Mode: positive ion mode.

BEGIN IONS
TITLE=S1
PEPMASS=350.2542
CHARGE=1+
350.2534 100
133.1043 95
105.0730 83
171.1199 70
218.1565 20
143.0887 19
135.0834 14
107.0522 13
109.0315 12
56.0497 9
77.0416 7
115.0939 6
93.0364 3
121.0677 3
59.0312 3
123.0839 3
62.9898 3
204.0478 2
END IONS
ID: Unknown. Eluted at 6.5 min.

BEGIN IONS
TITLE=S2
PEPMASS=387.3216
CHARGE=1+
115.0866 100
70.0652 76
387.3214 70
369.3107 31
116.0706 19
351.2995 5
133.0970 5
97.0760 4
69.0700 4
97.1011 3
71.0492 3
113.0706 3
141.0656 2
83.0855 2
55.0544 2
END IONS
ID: [M+H]+ of C21H42N2O4. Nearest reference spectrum 3-hydroxyhexadecanoyl ornithine, CCCCCCCCCCCCCC(O)CC(=O)NC(CCCN)C(=O)O; the fit is partial, so an isomer is as likely. Chain isomers are possible. Eluted at 6.6 min.
Fragment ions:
- 387.3214: C21H43N2O4+ (precursor)
- 369.3107: C21H41N2O3+ loss of H2O
- 351.2995: C21H39N2O2+ loss of 2 H2O
- 133.0970: C5H13N2O2+
- 116.0706: C5H10NO2+
- 115.0866: C5H11N2O+
- 113.0706: C5H9N2O+
- 97.1011: C7H13+
- 83.0855: C6H11+
- 70.0652: C4H8N+
- 69.0700: C5H9+

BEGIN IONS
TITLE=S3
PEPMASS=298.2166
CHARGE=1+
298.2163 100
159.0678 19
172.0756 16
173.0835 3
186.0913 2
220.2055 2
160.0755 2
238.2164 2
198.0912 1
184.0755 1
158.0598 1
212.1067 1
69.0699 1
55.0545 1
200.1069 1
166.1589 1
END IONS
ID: C20H27NO, [M+H]+: CCCCCCCCC=CCc1cc(=O)c2ccccc2[nH]1 or an isomer (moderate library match). Chain, branch and double-bond positions are not determined. Eluted at 7.0 min.
Fragment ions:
- 298.2163: C20H28NO+ (precursor)
- 200.1069: C13H14NO+ loss of C7H14
- 198.0912: C13H12NO+
- 186.0913: C12H12NO+
- 184.0755: C12H10NO+
- 173.0835: C11H11NO+•
- 172.0756: C11H10NO+
- 160.0755: C10H10NO+
- 159.0678: C10H9NO+•
- 158.0598: C10H8NO+

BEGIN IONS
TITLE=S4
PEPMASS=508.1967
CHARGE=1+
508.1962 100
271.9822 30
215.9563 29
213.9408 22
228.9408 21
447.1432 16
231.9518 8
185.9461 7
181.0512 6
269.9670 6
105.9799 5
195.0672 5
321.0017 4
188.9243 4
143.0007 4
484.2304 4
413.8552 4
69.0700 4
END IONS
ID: No annotation. Eluted at 7.1 min.

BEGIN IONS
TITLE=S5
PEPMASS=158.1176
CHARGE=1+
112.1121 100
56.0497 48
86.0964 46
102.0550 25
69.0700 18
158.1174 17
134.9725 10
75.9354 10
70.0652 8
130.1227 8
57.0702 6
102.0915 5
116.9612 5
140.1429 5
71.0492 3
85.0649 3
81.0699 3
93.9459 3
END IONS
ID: Ion C8H16NO2+, likely [M+H]+ of C8H15NO2; structure open. Confidence 0.80. Eluted at 6.6 min.
Fragment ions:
- 158.1174: C8H16NO2+ (precursor)
- 130.1227: C7H16NO+ loss of CO
- 112.1121: C7H14N+ loss of CH2O2
- 102.0915: C5H12NO+ loss of C3H4O
- 102.0550: C4H8NO2+ loss of C4H8
- 86.0964: C5H12N+ loss of C3H4O2
- 70.0652: C4H8N+ loss of C4H8O2
- 69.0700: C5H9+ loss of C3H7NO2
- 57.0702: C4H9+
- 56.0497: C3H6N+

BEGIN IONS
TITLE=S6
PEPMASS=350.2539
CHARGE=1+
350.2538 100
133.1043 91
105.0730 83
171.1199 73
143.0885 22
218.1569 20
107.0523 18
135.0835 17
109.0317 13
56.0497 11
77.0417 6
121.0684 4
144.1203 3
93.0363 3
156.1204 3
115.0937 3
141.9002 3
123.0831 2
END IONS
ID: No annotation. Eluted at 6.6 min.

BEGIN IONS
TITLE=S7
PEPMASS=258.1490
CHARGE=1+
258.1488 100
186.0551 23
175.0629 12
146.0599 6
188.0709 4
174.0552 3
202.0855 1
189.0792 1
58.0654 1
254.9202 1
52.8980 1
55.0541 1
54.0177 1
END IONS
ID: Ion C16H20NO2+, likely [M+H]+ of C16H19NO2; structure open. Class: Quinolines and derivatives. Confidence 0.96. Eluted at 6.9 min.
Structure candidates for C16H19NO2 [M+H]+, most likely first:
- CCCCCC=Cc1[nH]c2ccccc2c(=O)c1O (in silico) 0.11
- 3-[(E)-hept-2-enyl]-1-hydroxyquinolin-4-one, CCCCC=CCc1cn(O)c2ccccc2c1=O 0.10
- other 0.79
Fragment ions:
- 258.1488: C16H20NO2+ (precursor)
- 202.0855: C12H12NO2+ loss of C4H8
- 188.0709: C11H10NO2+ loss of C5H10
- 186.0551: C11H8NO2+ loss of C5H12
- 175.0629: C10H9NO2+•
- 174.0552: C10H8NO2+ loss of C6H12
- 146.0599: C9H8NO+
- 58.0654: C3H8N+

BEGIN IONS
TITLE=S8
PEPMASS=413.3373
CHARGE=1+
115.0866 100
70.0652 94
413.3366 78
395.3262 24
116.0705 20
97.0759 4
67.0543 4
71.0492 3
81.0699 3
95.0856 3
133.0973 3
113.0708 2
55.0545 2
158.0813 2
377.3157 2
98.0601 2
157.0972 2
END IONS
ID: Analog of FA 16:1 amide of ornithine; mass difference +44.0262, +C2H4O. Likely C23H44N2O4, observed as [M+H]+. Eluted at 6.7 min.
Fragment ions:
- 413.3366: C23H45N2O4+ (precursor)
- 395.3262: C23H43N2O3+ loss of H2O
- 377.3157: C23H41N2O2+ loss of 2 H2O
- 157.0972: C7H13N2O2+
- 133.0973: C5H13N2O2+
- 116.0705: C5H10NO2+
- 115.0866: C5H11N2O+
- 98.0601: C5H8NO+
- 97.0759: C5H9N2+
- 95.0856: C7H11+
- 81.0699: C6H9+
- 71.0492: C4H7O+
- 70.0652: C4H8N+
- 67.0543: C5H7+
- 55.0545: C4H7+

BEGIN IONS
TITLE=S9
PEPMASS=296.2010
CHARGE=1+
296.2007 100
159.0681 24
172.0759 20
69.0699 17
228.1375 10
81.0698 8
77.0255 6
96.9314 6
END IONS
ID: The ion is C20H26NO+. Confidence 0.97. Eluted at 6.5 min.
Fragment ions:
- 296.2007: C20H26NO+ (precursor)
- 228.1375: C15H18NO+ loss of C5H8
- 172.0759: C11H10NO+
- 159.0681: C10H9NO+•
- 81.0698: C6H9+
- 77.0255: C5H3N+•
- 69.0699: C5H9+

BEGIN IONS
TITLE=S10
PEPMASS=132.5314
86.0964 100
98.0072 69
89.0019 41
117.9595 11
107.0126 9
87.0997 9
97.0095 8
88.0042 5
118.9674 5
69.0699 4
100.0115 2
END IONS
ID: Unassigned. Eluted at 7.1 min.

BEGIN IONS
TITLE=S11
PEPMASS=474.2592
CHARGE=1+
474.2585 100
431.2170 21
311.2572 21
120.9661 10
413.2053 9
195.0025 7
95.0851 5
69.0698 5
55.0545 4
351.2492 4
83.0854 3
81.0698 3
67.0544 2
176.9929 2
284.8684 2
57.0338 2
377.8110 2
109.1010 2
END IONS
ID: Ion C21H42NNaO7P+, likely [M+Na]+ of C21H42NO7P; structure open. Class: Glycerophospholipids. Confidence 0.92. Eluted at 7.1 min.
Fragment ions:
- 474.2585: C21H42NNaO7P+ (precursor)
- 431.2170: C19H37NaO7P+ loss of C2H5N
- 413.2053: C19H35NaO6P+ loss of C2H7NO
- 351.2492: C19H36NaO4+
- 311.2572: C19H35O3+
- 195.0025: C3H9NaO6P+
- 176.9929: C3H7NaO5P+
- 109.1010: C8H13+
- 95.0851: C7H11+
- 83.0854: C6H11+
- 81.0698: C6H9+
- 69.0698: C5H9+
- 67.0544: C5H7+
- 57.0338: C3H5O+
- 55.0545: C4H7+

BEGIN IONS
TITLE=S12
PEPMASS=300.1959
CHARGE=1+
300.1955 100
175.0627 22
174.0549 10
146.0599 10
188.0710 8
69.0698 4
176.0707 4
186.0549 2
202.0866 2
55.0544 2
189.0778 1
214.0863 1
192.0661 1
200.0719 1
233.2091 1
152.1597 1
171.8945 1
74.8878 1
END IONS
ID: Ion C19H26NO2+, likely [M+H]+ of C19H25NO2; structure open. Class: Quinolines and derivatives. Confidence 0.93. Eluted at 7.1 min.
Fragment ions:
- 300.1955: C19H26NO2+ (precursor)
- 214.0863: C13H12NO2+ loss of C6H14
- 202.0866: C12H12NO2+ loss of C7H14
- 188.0710: C11H10NO2+
- 186.0549: C11H8NO2+
- 176.0707: C10H10NO2+
- 175.0627: C10H9NO2+•
- 174.0549: C10H8NO2+
- 146.0599: C9H8NO+
- 69.0698: C5H9+
- 55.0544: C4H7+

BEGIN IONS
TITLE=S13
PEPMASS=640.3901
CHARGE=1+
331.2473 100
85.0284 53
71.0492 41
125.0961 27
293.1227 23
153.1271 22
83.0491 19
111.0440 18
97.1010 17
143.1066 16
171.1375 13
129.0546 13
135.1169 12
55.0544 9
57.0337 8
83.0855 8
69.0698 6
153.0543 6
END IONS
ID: Ion C30H58NO13+, likely [M+NH4]+ of C30H54O13; structure open. Confidence 1.00. Eluted at 7.0 min.
Structure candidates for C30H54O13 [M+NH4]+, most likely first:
- CCCCCCCC(CC(=O)OC(CCCCC)CC(=O)O)OC1OC(C)C(O)C(O)C1OC1OC(C)C(O)C(O)C1O 0.10
- CCCCCCCC(CC(=O)O)OC(=O)CC(CCCCC)OC1OC(C)C(O)C(O)C1OC1OC(C)C(O)C(O)C1O 0.06
- other 0.84
Fragment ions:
- 331.2473: C18H35O5+
- 293.1227: C12H21O8+
- 171.1375: C10H19O2+
- 153.1271: C10H17O+
- 153.0543: C8H9O3+
- 143.1066: C8H15O2+
- 135.1169: C10H15+
- 129.0546: C6H9O3+
- 125.0961: C8H13O+
- 111.0440: C6H7O2+
- 97.1010: C7H13+
- 85.0284: C4H5O2+
- 83.0855: C6H11+
- 83.0491: C5H7O+
- 71.0492: C4H7O+
- 69.0698: C5H9+
- 57.0337: C3H5O+
- 55.0544: C4H7+

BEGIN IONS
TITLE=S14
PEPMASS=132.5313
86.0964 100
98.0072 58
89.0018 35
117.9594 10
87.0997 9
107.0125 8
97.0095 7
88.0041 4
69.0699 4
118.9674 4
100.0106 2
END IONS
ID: Unknown. Eluted at 6.9 min.

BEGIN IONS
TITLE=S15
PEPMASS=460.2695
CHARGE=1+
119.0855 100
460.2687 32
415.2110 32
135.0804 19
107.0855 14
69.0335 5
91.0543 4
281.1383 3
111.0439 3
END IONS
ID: The ion is best explained as C26H38NO6+. Eluted at 6.7 min.
Fragment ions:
- 460.2687: C26H38NO6+ (precursor)
- 415.2110: C24H31O6+ loss of C2H7N
- 135.0804: C9H11O+
- 119.0855: C9H11+
- 107.0855: C8H11+
- 69.0335: C4H5O+

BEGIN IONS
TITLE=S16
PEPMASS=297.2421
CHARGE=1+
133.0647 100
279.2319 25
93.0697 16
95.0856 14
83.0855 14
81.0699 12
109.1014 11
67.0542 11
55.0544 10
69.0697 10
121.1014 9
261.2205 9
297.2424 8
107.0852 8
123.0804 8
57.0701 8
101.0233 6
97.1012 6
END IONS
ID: The ion is C18H33O3+. Confidence 1.00. Eluted at 6.6 min.
Fragment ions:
- 297.2424: C18H33O3+ (precursor)
- 279.2319: C18H31O2+ loss of H2O
- 261.2205: C18H29O+ loss of 2 H2O
- 133.0647: C9H9O+
- 123.0804: C8H11O+
- 121.1014: C9H13+
- 109.1014: C8H13+
- 107.0852: C8H11+
- 101.0233: C4H5O3+
- 97.1012: C7H13+
- 95.0856: C7H11+
- 93.0697: C7H9+
- 83.0855: C6H11+
- 81.0699: C6H9+
- 69.0697: C5H9+
- 67.0542: C5H7+
- 57.0701: C4H9+
- 55.0544: C4H7+

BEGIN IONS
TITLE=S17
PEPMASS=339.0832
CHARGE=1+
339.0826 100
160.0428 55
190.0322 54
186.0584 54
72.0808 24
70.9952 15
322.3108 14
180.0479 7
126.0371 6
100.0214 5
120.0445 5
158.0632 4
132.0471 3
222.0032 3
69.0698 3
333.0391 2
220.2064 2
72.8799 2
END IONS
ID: Neutral formula C15H18N2O3S2 ([M+H]+); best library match Pyochelin Methyl Ester, SMILES COC(=O)C1CSC(C2CSC(c3ccccc3O)=N2)N1C. Eluted at 7.0 min.
Fragment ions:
- 339.0826: C15H19N2O3S2+ (precursor)
- 222.0032: C10H8NOS2+
- 190.0322: C10H8NOS+
- 186.0584: C8H12NO2S+
- 180.0479: C9H10NOS+ (*C1CSC(c2ccccc2O)=N1)
- 160.0428: C6H10NO2S+ (*C1SCC(C(=O)OC)N1C)
- 158.0632: C7H12NOS+
- 132.0471: C5H10NOS+
- 126.0371: C6H8NS+
- 120.0445: C7H6NO+
- 100.0214: C4H6NS+
- 72.0808: C4H10N+
- 70.9952: C3H3S+
- 69.0698: C5H9+

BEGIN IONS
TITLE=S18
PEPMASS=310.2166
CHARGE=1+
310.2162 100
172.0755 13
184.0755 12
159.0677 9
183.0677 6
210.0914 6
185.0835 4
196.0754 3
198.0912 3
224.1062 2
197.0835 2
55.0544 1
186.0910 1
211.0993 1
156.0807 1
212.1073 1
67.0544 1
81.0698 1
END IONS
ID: Best formula C21H27NO as [M+H]+; not identified further. Eluted at 7.2 min.
Fragment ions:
- 310.2162: C21H28NO+ (precursor)
- 224.1062: C15H14NO+ loss of C6H14
- 212.1073: C14H14NO+ loss of C7H14
- 210.0914: C14H12NO+
- 198.0912: C13H12NO+
- 197.0835: C13H11NO+•
- 196.0754: C13H10NO+
- 186.0910: C12H12NO+
- 185.0835: C12H11NO+•
- 184.0755: C12H10NO+
- 183.0677: C12H9NO+•
- 172.0755: C11H10NO+
- 159.0677: C10H9NO+•
- 156.0807: C11H10N+
- 81.0698: C6H9+
- 67.0544: C5H7+
- 55.0544: C4H7+

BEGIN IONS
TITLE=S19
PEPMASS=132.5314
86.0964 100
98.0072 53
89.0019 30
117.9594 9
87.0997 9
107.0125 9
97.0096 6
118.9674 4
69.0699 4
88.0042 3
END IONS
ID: Not annotated. Eluted at 6.8 min.

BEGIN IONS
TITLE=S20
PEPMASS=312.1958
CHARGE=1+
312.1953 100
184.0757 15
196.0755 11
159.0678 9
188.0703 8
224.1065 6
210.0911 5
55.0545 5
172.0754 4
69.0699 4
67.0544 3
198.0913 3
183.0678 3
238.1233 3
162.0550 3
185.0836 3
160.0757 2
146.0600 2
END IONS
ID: Best formula C20H25NO2 as [M+H]+; not identified further. Eluted at 6.8 min.
Fragment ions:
- 312.1953: C20H26NO2+ (precursor)
- 238.1233: C16H16NO+ loss of C4H10O
- 224.1065: C15H14NO+ loss of C5H12O
- 210.0911: C14H12NO+
- 198.0913: C13H12NO+
- 196.0755: C13H10NO+
- 188.0703: C11H10NO2+
- 185.0836: C12H11NO+•
- 184.0757: C12H10NO+
- 183.0678: C12H9NO+•
- 172.0754: C11H10NO+
- 162.0550: C9H8NO2+
- 160.0757: C10H10NO+
- 159.0678: C10H9NO+•
- 146.0600: C9H8NO+
- 69.0699: C5H9+
- 67.0544: C5H7+
- 55.0545: C4H7+

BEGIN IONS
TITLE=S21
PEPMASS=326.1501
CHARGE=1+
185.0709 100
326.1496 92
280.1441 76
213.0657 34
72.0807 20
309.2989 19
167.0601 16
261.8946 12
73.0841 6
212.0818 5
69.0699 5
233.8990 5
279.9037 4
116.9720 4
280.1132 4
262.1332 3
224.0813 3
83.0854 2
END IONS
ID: Ion C18H20N3O3+, likely [M+H]+ of C18H19N3O3; structure open. Confidence 0.96. Eluted at 6.7 min.
Structure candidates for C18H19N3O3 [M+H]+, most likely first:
- CCC(C)C(NC(=O)c1cc2c(cn1)[nH]c1ccccc12)C(=O)O 0.05
- CC(C)CC(NC(=O)c1nccc2c1[nH]c1ccccc12)C(=O)O (in silico) 0.04
- CC(C)CC(NC(=O)c1cc2c(cn1)[nH]c1ccccc12)C(=O)O 0.03
- other 0.88
Fragment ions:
- 326.1496: C18H20N3O3+ (precursor)
- 280.1441: C17H18N3O+ loss of CH2O2
- 213.0657: C12H9N2O2+
- 212.0818: C12H10N3O+
- 185.0709: C11H9N2O+
- 167.0601: C11H7N2+
- 72.0807: C4H10N+
- 69.0699: C5H9+

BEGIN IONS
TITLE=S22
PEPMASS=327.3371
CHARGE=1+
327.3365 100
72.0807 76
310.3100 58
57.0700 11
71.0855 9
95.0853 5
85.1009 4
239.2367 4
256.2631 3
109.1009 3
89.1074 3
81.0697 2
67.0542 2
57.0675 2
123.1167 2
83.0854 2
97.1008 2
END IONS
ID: Putatively palmitoylputrescine (C20H42N2O, [M+H]+): CCCCCCCCCCCCCCCC(=O)NCCCCN Chain, branch and double-bond positions are not determined. Eluted at 7.1 min.
Fragment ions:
- 327.3365: C20H43N2O+ (precursor)
- 310.3100: C20H40NO+ loss of NH3
- 256.2631: C16H34NO+ loss of C4H9N
- 239.2367: C16H31O+ loss of C4H12N2
- 123.1167: C9H15+
- 109.1009: C8H13+
- 97.1008: C7H13+
- 95.0853: C7H11+
- 89.1074: C4H13N2+
- 85.1009: C6H13+
- 83.0854: C6H11+
- 81.0697: C6H9+
- 72.0807: C4H10N+
- 71.0855: C5H11+
- 67.0542: C5H7+
- 57.0700: C4H9+

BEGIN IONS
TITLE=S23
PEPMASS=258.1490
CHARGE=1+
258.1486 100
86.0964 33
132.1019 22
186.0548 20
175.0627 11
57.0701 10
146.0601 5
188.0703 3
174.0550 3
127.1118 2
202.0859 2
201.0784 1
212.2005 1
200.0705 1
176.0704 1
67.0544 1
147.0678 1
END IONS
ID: Ion C16H20NO2+, likely [M+H]+ of C16H19NO2; structure open. Class: Quinolines and derivatives. Confidence 0.92. Eluted at 6.5 min.
Fragment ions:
- 258.1486: C16H20NO2+ (precursor)
- 202.0859: C12H12NO2+ loss of C4H8
- 188.0703: C11H10NO2+ loss of C5H10
- 186.0548: C11H8NO2+ loss of C5H12
- 175.0627: C10H9NO2+•
- 174.0550: C10H8NO2+ loss of C6H12
- 146.0601: C9H8NO+
- 132.1019: C6H14NO2+
- 127.1118: C8H15O+
- 86.0964: C5H12N+
- 57.0701: C4H9+

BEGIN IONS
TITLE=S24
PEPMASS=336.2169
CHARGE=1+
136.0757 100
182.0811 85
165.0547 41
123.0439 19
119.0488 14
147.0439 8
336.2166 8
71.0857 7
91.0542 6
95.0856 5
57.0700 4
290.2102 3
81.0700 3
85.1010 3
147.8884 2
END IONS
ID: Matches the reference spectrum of C10:0 N-Acyl Tyrosine. Formula C19H29NO4, ion [M+H]+, structure CCCCCCCCCC(=O)NC(Cc1ccc(O)cc1)C(=O)O. No standard was run, so an isomer is possible. Compound class: Organic acids and derivatives > Carboxylic acids and derivatives. Eluted at 6.5 min.
Fragment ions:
- 336.2166: C19H30NO4+ (precursor)
- 182.0811: C9H12NO3+ (*NC(Cc1ccc(O)cc1)C(=O)O)
- 165.0547: C9H9O3+ (*C(Cc1ccc(O)cc1)C(=O)O)
- 147.0439: C9H7O2+
- 136.0757: C8H10NO+ tyrosine immonium
- 123.0439: C7H7O2+
- 119.0488: C8H7O+
- 95.0856: C7H11+
- 91.0542: C7H7+ benzyl/tropylium
- 85.1010: C6H13+ (*CCCCCC)
- 81.0700: C6H9+
- 71.0857: C5H11+ (*CCCCC)
- 57.0700: C4H9+ (*CCCC)

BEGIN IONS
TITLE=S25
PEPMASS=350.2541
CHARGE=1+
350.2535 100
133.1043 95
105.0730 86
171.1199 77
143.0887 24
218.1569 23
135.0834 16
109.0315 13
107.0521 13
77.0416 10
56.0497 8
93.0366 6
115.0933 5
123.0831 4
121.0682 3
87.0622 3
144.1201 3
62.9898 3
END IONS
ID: Not annotated. Eluted at 6.7 min.

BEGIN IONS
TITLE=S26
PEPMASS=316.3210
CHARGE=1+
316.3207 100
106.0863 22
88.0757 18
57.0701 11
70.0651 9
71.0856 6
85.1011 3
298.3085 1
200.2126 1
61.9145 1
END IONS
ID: The ion is C19H42NO2+. Confidence 1.00. Eluted at 6.8 min.
Fragment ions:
- 316.3207: C19H42NO2+ (precursor)
- 85.1011: C6H13+
- 71.0856: C5H11+
- 57.0701: C4H9+

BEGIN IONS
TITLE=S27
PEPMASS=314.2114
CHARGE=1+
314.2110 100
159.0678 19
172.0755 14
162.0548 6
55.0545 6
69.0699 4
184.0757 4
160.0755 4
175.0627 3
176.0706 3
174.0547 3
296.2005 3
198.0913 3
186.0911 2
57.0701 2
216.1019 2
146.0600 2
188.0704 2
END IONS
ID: Level 3: related to the [M+H]+ ion of a known compound, CCCCCC=CCc1c(C)c(O)c2ccccc2[n+]1[O-], with +C2H4 (+28.0313 Da). So [M+H]+ of C20H27NO2. The scaffold is a hypothesis. Eluted at 7.0 min.
Fragment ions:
- 314.2110: C20H28NO2+ (precursor)
- 296.2005: C20H26NO+ loss of H2O
- 216.1019: C13H14NO2+ loss of C7H14
- 198.0913: C13H12NO+
- 188.0704: C11H10NO2+
- 186.0911: C12H12NO+
- 184.0757: C12H10NO+
- 176.0706: C10H10NO2+
- 175.0627: C10H9NO2+•
- 174.0547: C10H8NO2+
- 172.0755: C11H10NO+
- 162.0548: C9H8NO2+
- 160.0755: C10H10NO+
- 159.0678: C10H9NO+•
- 146.0600: C9H8NO+

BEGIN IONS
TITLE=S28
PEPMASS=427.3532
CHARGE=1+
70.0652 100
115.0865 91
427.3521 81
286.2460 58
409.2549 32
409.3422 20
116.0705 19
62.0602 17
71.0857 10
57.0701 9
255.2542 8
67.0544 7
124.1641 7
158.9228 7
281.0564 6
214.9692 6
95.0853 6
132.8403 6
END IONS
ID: Ion C24H47N2O4+, likely [M+H]+ of C24H46N2O4; structure open. Class: Carboxylic acids and derivatives. Confidence 0.94. Eluted at 7.0 min.
Structure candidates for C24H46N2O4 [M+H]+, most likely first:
- CCCCCCCCCC(=O)CCCCCCCCC(=O)NC(CCCN)C(=O)O (in silico) 0.11
- other 0.89
Fragment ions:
- 427.3521: C24H47N2O4+ (precursor)
- 409.3422: C24H45N2O3+ loss of H2O
- 116.0705: C5H10NO2+
- 115.0865: C5H11N2O+
- 95.0853: C7H11+
- 71.0857: C5H11+
- 70.0652: C4H8N+
- 67.0544: C5H7+
- 62.0602: C2H8NO+
- 57.0701: C4H9+

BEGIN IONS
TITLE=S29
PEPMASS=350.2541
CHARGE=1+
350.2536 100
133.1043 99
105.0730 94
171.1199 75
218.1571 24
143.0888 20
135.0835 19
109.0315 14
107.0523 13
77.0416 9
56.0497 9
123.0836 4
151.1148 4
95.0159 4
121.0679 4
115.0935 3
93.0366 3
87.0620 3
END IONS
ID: No confident match or formula. Eluted at 6.8 min.

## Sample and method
Sample origin: Pseudomonas aeruginosa
Instrument: Q Exactive
Sample: health: cystic fibrosis clinical isolate; strain: isolate VVP77; extract: methanol; material: culture; medium: Lysogeny Broth (LB)
Title: P aeruginosa specialized metabolome
Keywords: cystic fibrosis, pseudomonas
